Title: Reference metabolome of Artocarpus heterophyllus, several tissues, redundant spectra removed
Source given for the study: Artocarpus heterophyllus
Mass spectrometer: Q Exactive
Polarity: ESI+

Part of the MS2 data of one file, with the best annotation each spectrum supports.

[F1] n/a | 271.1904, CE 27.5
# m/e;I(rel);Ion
95.0861;100;C7H11+
81.0706;88;C6H9+
67.0551;60;C5H7+
55.0551;44;C4H7+
271.1913;33;precursor
69.0707;31;C5H9+
91.0549;29;C7H7+
57.0344;27;C3H5O+
79.0549;27;C6H7+
93.0704;26;C7H9+
What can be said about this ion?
Composition C15H27O4+; not identified further.

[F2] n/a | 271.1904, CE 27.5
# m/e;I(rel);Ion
95.0861;100;C7H11+
81.0706;95;C6H9+
229.0497;83;
68.9979;82;C3HO2+
67.0551;63;C5H7+
173.0599;51;
201.0548;50;
271.1911;45;precursor
55.0551;40;C4H7+
183.0443;38;
Best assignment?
Composition C15H27O4+; not identified further.

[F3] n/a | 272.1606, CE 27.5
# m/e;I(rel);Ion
110.0716;100;C5H8N3+
272.1607;68;precursor
226.1548;22;C11H20N3O2+
116.9863;19;
56.9656;17;
95.0609;17;C5H7N2+
98.9758;16;
155.0465;16;
254.1501;16;C12H20N3O3+
208.1446;13;C11H18N3O+
Identity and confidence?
Ion C12H22N3O4+, likely [M+H]+ of C12H21N3O4; structure open.

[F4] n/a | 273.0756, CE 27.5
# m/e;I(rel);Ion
123.0442;100;C7H7O2+
139.0390;64;C7H7O3+
273.0756;13;precursor
119.0494;11;C8H7O+
95.0497;9;C6H7O+
163.0391;9;C9H7O3+
147.0440;8;C9H7O2+
135.0440;8;
107.0496;5;C7H7O+
67.0550;5;C5H7+
Annotation?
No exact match. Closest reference: 3`,4,4`,5,7-Pentahydroxyflavan, Oc1cc(O)c2c(c1)OC(c1ccc(O)c(O)c1)CC2O ([M+H]+ 291.0863), shifted by -18.0106 (-H2O). That gives C15H13O5+. Reads as water lost: an anhydro form, or an in-source dehydration ion of the same compound. Treat the relationship as a lead only.

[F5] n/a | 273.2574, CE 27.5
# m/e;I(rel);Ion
273.2578;100;precursor
95.0861;94;C7H11+
81.0706;92;C6H9+
109.1015;62;C8H13+
121.1015;54;C9H13+
107.0860;52;C8H11+
69.0707;47;C5H9+
93.0705;44;C7H9+
149.1326;43;C11H17+
135.1168;38;C10H15+
Annotation?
Composition C20H33+; not identified further.

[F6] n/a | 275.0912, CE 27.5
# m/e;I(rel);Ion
139.0390;100;C7H7O3+
107.0496;54;C7H7O+ hydroxybenzyl
149.0598;25;C9H9O2+
145.0649;9;C10H9O+
191.0702;9;C11H11O3+
121.0650;5;C8H9O+
What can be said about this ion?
Level 2: Afzelechin | C15H14O5 | [M+H]+ | Oc1ccc(C2Oc3cc(O)cc(O)c3CC2O)cc1

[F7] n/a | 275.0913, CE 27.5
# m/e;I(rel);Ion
107.0495;100;C7H7O+ hydroxybenzyl
169.0497;10;C8H9O4+ (piece *CC(=O)c1c(O)cc(O)cc1O)
What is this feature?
phloretin, O=C(CCc1ccc(O)cc1)c1c(O)cc(O)cc1O; C15H14O5, [M+H]+. No standard was run.
Structure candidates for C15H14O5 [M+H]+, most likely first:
- phloretin, O=C(CCc1ccc(O)cc1)c1c(O)cc(O)cc1O: 0.93
- something else: 0.07

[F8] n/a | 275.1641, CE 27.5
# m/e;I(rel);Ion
137.0597;100;C8H9O2+
189.0909;89;C12H13O2+
205.1223;66;C13H17O2+
257.1535;45;C17H21O2+
275.1643;44;precursor
153.0547;42;C8H9O3+
187.0755;38;C12H11O2+
161.0961;35;C11H13O+
81.0705;34;C6H9+
107.0495;34;C7H7O+
Best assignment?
Composition C17H23O3+; not identified further.
